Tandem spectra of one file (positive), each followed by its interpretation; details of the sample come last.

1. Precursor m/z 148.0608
#1 56.050(5) C3H6N+ loss of C2H4O4
#2 84.045(100) C4H6NO+ loss of CH2O2 + H2O
#3 84.081(31)
#4 87.044(9) C4H7O2+ loss of CH3NO2
#5 89.940(7)
#6 97.008(7)
#7 102.055(27) C4H8NO2+ loss of CH2O2
#8 107.951(10)
#9 122.019(4)
#10 125.961(5)
#11 130.009(6)
#12 130.050(27) C5H8NO3+ loss of H2O
#13 130.087(14)
#14 130.967(20)
#15 148.061(9) C5H10NO4+ precursor
Assignment: glutamic acid, NC(CCC(=O)O)C(=O)O; C5H9NO4, [M+H]+. No standard was run. Likely class: Carboxylic acids and derivatives. It comes off at 39 s.
Ranked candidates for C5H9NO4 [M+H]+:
  glutamic acid, NC(CCC(=O)O)C(=O)O (96%)
  other (4%)

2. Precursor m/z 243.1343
#1 69.070(5) C5H9+
#2 70.066(18) C4H8N+
#3 72.081(7) C4H10N+
#4 84.045(59) C4H6NO+
#5 84.081(14) C5H10N+
#6 85.048(4)
#7 86.097(100) C5H12N+
#8 87.100(6)
#9 91.890(4)
#10 116.071(14) C5H10NO2+
#11 129.066(7) C5H9N2O2+
#12 129.102(5)
#13 132.102(72) C6H14NO2+
#14 138.092(5) C8H12NO+
#15 141.066(8)
#16 181.097(5)
#17 197.129(44) C10H17N2O2+ loss of CH2O2
#18 198.133(10)
#19 225.123(5) C11H17N2O3+ loss of H2O
#20 225.160(4)
#21 226.181(5)
#22 243.134(14) C11H19N2O4+ precursor
Assignment: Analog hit: Pyroglutamylvaline | CC(C)C(NC(=O)C1CCC(=O)N1)C(=O)O | [M+H]+ | delta +14.0157 | +CH2. Ion C11H19N2O4+, neutral C11H18N2O4. Reads as one more CH2 (methylated form or homolog). The formula is firmer than the structure. It comes off at 40 s.

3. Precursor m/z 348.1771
#1 60.045(7) C2H6NO+
#2 70.066(10) C4H8N+
#3 72.081(10) C4H10N+
#4 74.060(5) C3H8NO+
#5 78.903(6)
#6 84.045(12) C4H6NO+
#7 84.081(24) C5H10N+
#8 86.097(76) C5H12N+
#9 88.040(7) C3H6NO2+
#10 89.968(6)
#11 102.055(8) C4H8NO2+
#12 110.072(11) C5H8N3+
#13 111.044(7) C6H7O2+
#14 116.112(6)
#15 120.066(10) C4H10NO3+
#16 129.055(24) C6H9O3+
#17 130.050(8) C5H8NO3+
#18 155.118(6) C8H15N2O+
#19 156.077(10) C6H10N3O2+
#20 161.060(12) C10H9O2+
#21 183.113(7) C9H15N2O2+
#22 197.097(6)
#23 201.124(100) C9H17N2O3+
#24 202.127(9)
#25 204.087(8) C8H14NO5+
#26 215.139(26) C10H19N2O3+
#27 229.119(18) C10H17N2O4+
#28 322.896(6)
#29 329.996(6)
#30 330.167(12) C14H24N3O6+ loss of H2O
#31 331.227(8)
Assignment: Likely formula C14H25N3O7 ([M+H]+, ion C14H26N3O7+). It comes off at 41 s.
Ranked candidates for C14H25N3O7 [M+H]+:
  Asp-Leu-Thr, CC(C)CC(NC(=O)C(N)CC(=O)O)C(=O)NC(C(=O)O)C(C)O (19%)
  Asp-Ile-Thr, CCC(C)C(NC(=O)C(N)CC(=O)O)C(=O)NC(C(=O)O)C(C)O (13%)
  other (68%)

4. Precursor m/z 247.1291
#1 70.029(26) C3H4NO+
#2 70.065(4) C4H8N+
#3 74.024(12) C2H4NO2+
#4 86.097(100) C5H12N+
#5 87.100(8)
#6 88.039(17) C3H6NO2+
#7 132.102(45) C6H14NO2+
#8 141.103(7) C7H13N2O+
#9 155.118(8) C8H15N2O+ loss of C2H4O4
#10 156.102(5) C8H14NO2+ loss of C2H5NO3
#11 166.087(10) C9H12NO2+ loss of CH7NO3
#12 184.097(5) C9H14NO3+ loss of CH5NO2
#13 201.124(76) C9H17N2O3+ loss of CH2O2
#14 202.128(8)
#15 212.092(10) C10H14NO4+ loss of H2O + NH3
#16 224.927(11)
#17 247.129(17) C10H19N2O5+ precursor
Assignment: Likely formula C10H18N2O5 ([M+H]+, ion C10H19N2O5+). It comes off at 44 s.
Ranked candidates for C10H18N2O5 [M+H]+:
  beta-Aspartylleucine, CC(C)CC(NC(=O)CC(N)C(=O)O)C(=O)O (43%)
  Asp-Ile, CCC(C)C(NC(=O)C(N)CC(=O)O)C(=O)O (3%)
  other (54%)

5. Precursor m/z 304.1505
#1 70.029(19) C3H4NO+
#2 72.081(5) C4H10N+
#3 74.024(4) C2H4NO2+
#4 84.081(11) C5H10N+
#5 86.097(100) C5H12N+
#6 87.100(6)
#7 99.055(6) C4H7N2O+
#8 127.050(25) C5H7N2O2+
#9 129.055(10) C6H9O3+
#10 130.086(5) C6H12NO2+
#11 132.102(51) C6H14NO2+
#12 143.118(18) C7H15N2O+
#13 145.061(26) C5H9N2O3+
#14 159.113(5) C7H15N2O2+
#15 172.072(8) C6H10N3O3+
#16 173.056(22) C6H9N2O4+
#17 189.124(9) C8H17N2O3+
#18 201.124(8) C9H17N2O3+
#19 240.134(21) C11H18N3O3+ loss of CH2O2 + H2O
#20 247.129(4) C10H19N2O5+ loss of C2H3NO
Assignment: Likely formula C12H21N3O6 ([M+H]+, ion C12H22N3O6+). It comes off at 45 s.

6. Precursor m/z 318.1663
#1 70.065(5) C4H8N+
#2 72.081(6) C4H10N+
#3 84.045(4) C4H6NO+
#4 84.081(5) C5H10N+
#5 86.097(64) C5H12N+
#6 110.072(4) C5H8N3+
#7 116.071(4) C5H10NO2+
#8 121.065(4) C8H9O+
#9 143.118(4) C7H15N2O+
#10 155.118(6) C8H15N2O+
#11 173.129(7) C8H17N2O2+
#12 198.088(11) C8H12N3O3+
#13 201.124(100) C9H17N2O3+
#14 202.128(10)
#15 211.087(24)
#16 229.119(13) C10H17N2O4+ loss of C3H7NO2
#17 301.119(38)
Assignment: Likely formula C13H23N3O6 ([M+H]+, ion C13H24N3O6+). It comes off at 47 s.
Ranked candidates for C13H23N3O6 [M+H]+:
  Asp-Ile-Ala, CCC(C)C(NC(=O)C(N)CC(=O)O)C(=O)NC(C)C(=O)O (16%)
  Leu-Asp-Ala, CC(C)CC(N)C(=O)NC(CC(=O)O)C(=O)NC(C)C(=O)O (9%)
  Asp-Leu-Ala, CC(C)CC(NC(=O)C(N)CC(=O)O)C(=O)NC(C)C(=O)O (7%)
  Ile-Asp-Ala, CCC(C)C(N)C(=O)NC(CC(=O)O)C(=O)NC(C)C(=O)O (4%)
  other (64%)

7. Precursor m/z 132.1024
#1 72.937(35)
#2 86.060(4) C4H8NO+ loss of C2H6O
#3 86.097(100) C5H12N+ loss of CH2O2
#4 87.100(6)
#5 90.903(9)
#6 90.948(13)
#7 99.003(4)
#8 106.992(5)
#9 113.964(32)
#10 114.091(6) C6H12NO+ loss of H2O
#11 122.020(8)
#12 125.003(5)
#13 132.102(4) C6H14NO2+ precursor
Assignment: Likely formula C6H13NO2 ([M+H]+, ion C6H14NO2+). Likely class: Carboxylic acids and derivatives. It comes off at 49 s.
Ranked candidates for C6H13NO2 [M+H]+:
  Leucine, CC(C)CC(N)C(=O)O (29%)
  Isoleucine, CCC(C)C(N)C(=O)O (12%)
  Norleucine, CCCCC(N)C(=O)O (5%)
  other (54%)

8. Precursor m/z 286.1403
#1 53.071(5)
#2 70.065(9) C4H8N+
#3 72.081(21) C4H10N+
#4 84.081(19) C5H10N+
#5 86.097(20) C5H12N+
#6 87.041(6)
#7 89.898(6)
#8 99.055(6) C4H7N2O+
#9 110.072(9) C5H8N3+
#10 112.854(8)
#11 116.071(16) C5H10NO2+
#12 127.050(6) C5H7N2O2+
#13 127.087(59) C6H11N2O+
#14 127.880(6)
#15 140.071(8) C7H10NO2+
#16 155.082(11) C7H11N2O2+
#17 183.113(10) C9H15N2O2+
#18 197.093(100) C9H13N2O3+ loss of C3H7NO2
#19 198.096(11)
#20 208.883(12)
#21 216.270(7)
#22 226.894(9)
#23 262.772(7)
#24 264.874(14)
#25 269.114(8) C12H17N2O5+ loss of NH3
#26 286.141(11) C12H20N3O5+ precursor
Assignment: Ion formula probably C12H20N3O5+. It comes off at 49 s.
Ranked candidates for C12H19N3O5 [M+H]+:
  Glycyl-prolyl-hydroxyproline, NCC(=O)N1CCCC1C(=O)N1CC(O)CC1C(=O)O (22%)
  CC(NC(=O)CC1N=C(O)C(C(C)C)N=C1O)C(=O)O (in silico) (6%)
  other (72%)

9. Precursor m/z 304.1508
#1 52.049(4)
#2 69.070(5) C5H9+
#3 70.029(25) C3H4NO+
#4 70.066(7) C4H8N+
#5 72.081(8) C4H10N+
#6 72.940(4)
#7 74.024(7) C2H4NO2+
#8 84.081(9) C5H10N+
#9 86.097(100) C5H12N+
#10 87.100(8)
#11 87.951(4)
#12 90.977(12)
#13 105.070(5) C8H9+
#14 113.060(5) C6H9O2+
#15 117.066(7) C4H9N2O2+
#16 127.051(25) C5H7N2O2+
#17 128.035(5) C5H6NO3+
#18 132.102(45) C6H14NO2+
#19 143.118(19) C7H15N2O+
#20 145.061(23) C5H9N2O3+
#21 173.056(22) C6H9N2O4+
#22 189.124(12) C8H17N2O3+
#23 217.134(6)
#24 227.967(4)
#25 240.134(32) C11H18N3O3+ loss of CH2O2 + H2O
#26 245.129(43)
#27 246.132(6)
#28 250.916(5)
#29 250.955(4)
#30 253.881(9)
#31 258.145(5) C11H20N3O4+ loss of CH2O2
#32 269.066(5)
#33 280.905(5)
#34 287.150(7)
#35 304.151(7) C12H22N3O6+ precursor
Assignment: Likely formula C12H21N3O6 ([M+H]+, ion C12H22N3O6+). Likely class: Polypeptides. It comes off at 57 s.
Ranked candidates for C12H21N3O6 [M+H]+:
  Asp-Gly-Leu, CC(C)CC(NC(=O)CNC(=O)C(N)CC(=O)O)C(=O)O (14%)
  Asp-Gly-Ile, CCC(C)C(NC(=O)CNC(=O)C(N)CC(=O)O)C(=O)O (8%)
  other (78%)

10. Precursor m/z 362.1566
#1 64.951(6)
#2 69.070(5) C5H9+
#3 70.029(40) C3H4NO+
#4 70.066(9) C4H8N+
#5 72.081(6) C4H10N+
#6 84.081(18) C5H10N+
#7 86.097(100) C5H12N+
#8 87.100(9)
#9 88.039(24) C3H6NO2+
#10 102.055(6) C4H8NO2+
#11 116.071(11) C5H10NO2+
#12 124.041(6)
#13 130.050(8) C5H8NO3+
#14 132.102(25) C6H14NO2+
#15 133.061(7) C4H9N2O3+
#16 148.107(5)
#17 151.039(12) C8H7O3+
#18 152.043(8)
#19 155.118(9) C8H15N2O+
#20 157.061(7) C6H9N2O3+
#21 170.839(6)
#22 184.097(6) C9H14NO3+
#23 185.056(44) C7H9N2O4+
#24 185.083(7)
#25 201.124(39) C9H17N2O3+
#26 217.082(8) C8H13N2O5+
#27 229.119(8) C10H17N2O4+
#28 231.061(27) C8H11N2O6+
#29 231.986(6)
#30 247.129(31) C10H19N2O5+
#31 298.139(10) C13H20N3O5+ loss of CH2O2 + H2O
#32 311.132(7)
#33 315.745(7)
#34 316.151(16) C13H22N3O6+ loss of CH2O2
Assignment: Likely formula C14H23N3O8 ([M+H]+, ion C14H24N3O8+). It comes off at 58 s.
Ranked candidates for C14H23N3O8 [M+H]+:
  Asp-Asp-Ile, CCC(C)C(NC(=O)C(CC(=O)O)NC(=O)C(N)CC(=O)O)C(=O)O (12%)
  Asp-Asp-Leu, CC(C)CC(NC(=O)C(CC(=O)O)NC(=O)C(N)CC(=O)O)C(=O)O (11%)
  other (77%)

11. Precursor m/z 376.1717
#1 60.942(8)
#2 70.029(27) C3H4NO+
#3 70.065(13) C4H8N+
#4 84.045(45) C4H6NO+
#5 84.081(28) C5H10N+
#6 86.097(100) C5H12N+
#7 88.040(16) C3H6NO2+
#8 91.889(11)
#9 102.055(53) C4H8NO2+
#10 103.058(8)
#11 106.092(7)
#12 116.071(10) C5H10NO2+
#13 130.050(20) C5H8NO3+
#14 132.102(40) C6H14NO2+
#15 146.891(7)
#16 151.039(51) C8H7O3+
#17 171.077(14) C7H11N2O3+
#18 181.061(19) C8H9N2O3+
#19 182.045(31) C8H8NO4+
#20 190.119(9) C7H16N3O3+
#21 196.138(7)
#22 199.061(8) C9H11O5+
#23 199.072(15) C8H11N2O4+
#24 201.124(15) C9H17N2O3+
#25 215.139(43) C10H19N2O3+
#26 217.082(79) C8H13N2O5+
#27 228.051(12) C9H10NO6+
#28 236.148(9) C10H22NO5+
#29 245.077(54) C9H13N2O6+
#30 259.092(8) C10H15N2O6+
#31 274.930(8)
#32 294.281(8)
#33 312.156(12) C14H22N3O5+ loss of CH2O2 + H2O
Assignment: Likely formula C15H25N3O8 ([M+H]+, ion C15H26N3O8+). It comes off at 59 s.
Ranked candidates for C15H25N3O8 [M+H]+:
  Asp-Glu-Ile, CCC(C)C(NC(=O)C(CCC(=O)O)NC(=O)C(N)CC(=O)O)C(=O)O (9%)
  Asp-Glu-Leu, CC(C)CC(NC(=O)C(CCC(=O)O)NC(=O)C(N)CC(=O)O)C(=O)O (8%)
  other (83%)

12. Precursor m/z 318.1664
#1 56.050(6) C3H6N+
#2 70.066(7) C4H8N+
#3 72.081(8) C4H10N+
#4 75.947(7)
#5 84.081(11) C5H10N+
#6 86.097(64) C5H12N+
#7 88.039(10) C3H6NO2+
#8 104.053(12)
#9 109.113(6)
#10 114.055(16) C5H8NO2+
#11 116.071(9) C5H10NO2+
#12 130.087(9) C6H12NO2+
#13 132.102(43) C6H14NO2+
#14 134.045(12) C4H8NO4+
#15 136.076(7) C8H10NO+
#16 141.066(11) C6H9N2O2+
#17 142.051(9) C6H8NO3+
#18 143.118(9) C7H15N2O+
#19 154.157(7)
#20 159.077(100) C6H11N2O3+
#21 169.061(9) C7H9N2O3+
#22 173.129(21) C8H17N2O2+
#23 184.000(7)
#24 187.072(49) C7H11N2O4+
#25 188.072(10) C11H10NO2+
#26 189.124(9) C8H17N2O3+
#27 204.098(8) C7H14N3O4+
#28 215.140(12) C10H19N2O3+
#29 237.125(7) C12H17N2O3+ loss of CH7NO3
#30 242.789(7)
#31 293.354(7)
Assignment: Likely formula C13H23N3O6 ([M+H]+, ion C13H24N3O6+). Likely class: Polypeptides. It comes off at 59 s.
Ranked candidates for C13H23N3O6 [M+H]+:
  Asp-Ala-Leu, CC(C)CC(NC(=O)C(C)NC(=O)C(N)CC(=O)O)C(=O)O (17%)
  Asp-Ala-Ile, CCC(C)C(NC(=O)C(C)NC(=O)C(N)CC(=O)O)C(=O)O (11%)
  other (72%)

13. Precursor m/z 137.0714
#1 55.935(13)
#2 63.069(2)
#3 67.055(4) C5H7+ loss of C2H2N2O
#4 68.050(4) C4H6N+ loss of C3H3NO
#5 72.937(6)
#6 81.070(5) C6H9+ loss of CN2O
#7 82.065(5) C5H8N+ loss of C2HNO
#8 83.103(3)
#9 87.090(3)
#10 88.969(5)
#11 91.054(12)
#12 91.889(4)
#13 95.061(43) C5H7N2+ loss of C2H2O
#14 95.086(5)
#15 96.045(19) C5H6NO+ loss of C2H3N
#16 97.065(4)
#17 109.065(8)
#18 109.076(3) C6H9N2+ loss of CO
#19 110.060(18) C6H8NO+ loss of HCN
#20 111.055(5) C5H7N2O+ loss of C2H2
#21 113.964(10)
#22 114.972(4)
#23 115.970(3)
#24 120.045(9) C7H6NO+ loss of NH3
#25 120.081(3)
#26 121.029(4)
#27 121.065(6)
#28 128.951(19)
#29 131.975(5)
#30 137.071(100) C7H9N2O+ precursor
Assignment: The ion is C7H9N2O+. It comes off at 72 s.

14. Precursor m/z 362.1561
#1 52.998(5)
#2 66.951(5)
#3 70.029(30) C3H4NO+
#4 70.066(10) C4H8N+
#5 71.073(7)
#6 74.024(9) C2H4NO2+
#7 84.081(7) C5H10N+
#8 86.097(100) C5H12N+
#9 87.100(8)
#10 88.039(21) C3H6NO2+
#11 95.927(6)
#12 104.053(8)
#13 130.050(10) C5H8NO3+
#14 132.102(23) C6H14NO2+
#15 133.061(11) C4H9N2O3+
#16 135.881(6)
#17 155.118(11) C8H15N2O+
#18 157.061(17) C6H9N2O3+
#19 158.045(8) C6H8NO4+
#20 158.964(7)
#21 173.010(7)
#22 185.056(39) C7H9N2O4+
#23 187.196(7)
#24 201.124(35) C9H17N2O3+
#25 203.067(10) C7H11N2O5+
#26 219.777(7)
#27 229.119(9) C10H17N2O4+
#28 231.061(25) C8H11N2O6+
#29 240.289(8)
#30 246.061(9) C9H12NO7+
#31 247.129(29) C10H19N2O5+
#32 280.021(7)
#33 298.141(18) C13H20N3O5+ loss of CH2O2 + H2O
#34 298.998(7)
#35 362.156(17) C14H24N3O8+ precursor
Assignment: Likely formula C14H23N3O8 ([M+H]+, ion C14H24N3O8+). It comes off at 77 s.
Ranked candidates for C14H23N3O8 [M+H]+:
  Asp-Asp-Ile, CCC(C)C(NC(=O)C(CC(=O)O)NC(=O)C(N)CC(=O)O)C(=O)O (12%)
  Asp-Asp-Leu, CC(C)CC(NC(=O)C(CC(=O)O)NC(=O)C(N)CC(=O)O)C(=O)O (11%)
  other (77%)

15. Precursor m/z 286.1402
#1 70.066(21) C4H8N+
#2 84.081(8) C5H10N+
#3 86.097(100) C5H12N+
#4 113.035(4) C4H5N2O2+
#5 132.103(12) C6H14NO2+
#6 142.123(4) C8H16NO+
#7 155.046(18) C6H7N2O3+
#8 169.098(14) C8H13N2O2+
#9 208.884(9)
#10 211.108(23) C10H15N2O3+ loss of C2H5NO2
#11 226.894(7)
#12 240.135(7) C11H18N3O3+ loss of CH2O2
#13 242.013(6)
#14 264.874(10)
#15 280.219(4)
Assignment: Likely formula C12H19N3O5 ([M+H]+, ion C12H20N3O5+). It comes off at 81 s.
Ranked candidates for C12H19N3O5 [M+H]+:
  CC(C)CC(NC(=O)CCC1NC(=O)NC1=O)C(=O)O (35%)
  CCC(C)C(NC(=O)CCC1NC(=O)NC1=O)C(=O)O (in silico) (3%)
  other (62%)

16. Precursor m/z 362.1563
#1 70.029(30) C3H4NO+
#2 70.031(4)
#3 84.081(7) C5H10N+
#4 86.097(100) C5H12N+
#5 88.039(47) C3H6NO2+
#6 93.011(5)
#7 98.883(5)
#8 116.071(12) C5H10NO2+
#9 130.050(10) C5H8NO3+
#10 132.102(38) C6H14NO2+
#11 139.112(7) C9H15O+
#12 158.045(24) C6H8NO4+
#13 159.076(7) C6H11N2O3+
#14 164.099(5)
#15 167.107(11) C10H15O2+
#16 183.114(9) C9H15N2O2+
#17 185.056(63) C7H9N2O4+
#18 201.124(22) C9H17N2O3+
#19 203.067(31) C7H11N2O5+
#20 215.139(9) C10H19N2O3+
#21 229.118(6) C10H17N2O4+
#22 231.062(55) C8H11N2O6+
#23 232.065(8)
#24 242.835(6)
#25 247.129(19) C10H19N2O5+
#26 249.073(5) C8H13N2O7+
#27 280.129(8) C13H18N3O4+ loss of CH6O4
#28 298.140(17) C13H20N3O5+ loss of CH2O2 + H2O
#29 316.151(13) C13H22N3O6+ loss of CH2O2
#30 320.018(6)
Assignment: Likely formula C14H23N3O8 ([M+H]+, ion C14H24N3O8+). It comes off at 87 s.
Ranked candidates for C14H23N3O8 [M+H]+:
  Asp-Asp-Ile, CCC(C)C(NC(=O)C(CC(=O)O)NC(=O)C(N)CC(=O)O)C(=O)O (12%)
  Asp-Asp-Leu, CC(C)CC(NC(=O)C(CC(=O)O)NC(=O)C(N)CC(=O)O)C(=O)O (11%)
  other (77%)

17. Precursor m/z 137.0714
#1 55.935(7)
#2 56.965(3)
#3 59.007(3)
#4 67.055(7) C5H7+ loss of C2H2N2O
#5 72.937(4)
#6 82.065(10) C5H8N+ loss of C2HNO
#7 83.049(3) C5H7O+ loss of C2H2N2
#8 91.054(17)
#9 92.050(3) C6H6N+ loss of CH3NO
#10 93.070(6)
#11 95.049(7) C6H7O+ loss of CH2N2
#12 95.060(47) C5H7N2+ loss of C2H2O
#13 95.086(4)
#14 96.045(13) C5H6NO+ loss of C2H3N
#15 97.065(3)
#16 109.065(4)
#17 109.076(5) C6H9N2+ loss of CO
#18 109.101(3)
#19 110.060(16) C6H8NO+ loss of HCN
#20 110.097(6)
#21 111.056(5) C5H7N2O+ loss of C2H2
#22 113.964(10)
#23 114.971(6)
#24 120.045(7) C7H6NO+ loss of NH3
#25 121.029(5)
#26 123.068(3)
#27 128.951(18)
#28 131.975(4)
#29 137.071(100) C7H9N2O+ precursor
Assignment: The ion is C7H9N2O+. It comes off at 93 s.

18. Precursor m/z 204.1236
#1 81.070(13) C6H9+
#2 109.065(100) C7H9O+ loss of C2H9NO3
#3 110.068(7)
#4 111.044(8) C6H7O2+ loss of C3H11NO2
#5 123.081(25) C8H11O+ loss of CH7NO3
#6 127.075(7) C7H11O2+ loss of C2H7NO2
#7 138.056(4)
#8 141.092(14) C8H13O2+ loss of CH5NO2
#9 163.941(4)
#10 169.086(78) C9H13O3+ loss of H2O + NH3
#11 170.090(6)
#12 187.097(5) C9H15O4+ loss of NH3
Assignment: Likely formula C9H14O4 ([M+NH4]+, ion C9H18NO4+). It comes off at 101 s.
Ranked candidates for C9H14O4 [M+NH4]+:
  3-(2,2-dimethyl-5-oxooxolan-3-yl)propanoic acid, CC1(C)OC(=O)CC1CCC(=O)O (6%)
  3-hydroxy-5,5-dimethyl-3-(2-oxopropyl)oxolan-2-one, CC(=O)CC1(O)CC(C)(C)OC1=O (4%)
  other (90%)

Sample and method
Sample origin: Mus musculus
Instrument: Q Exactive
Material: feces
Treatment: mono-colonized with Bacteroides vulgatus
Data set: Mono-Colonized GF Reporter Mice
Keywords: Germ-free, Mouse
MassIVE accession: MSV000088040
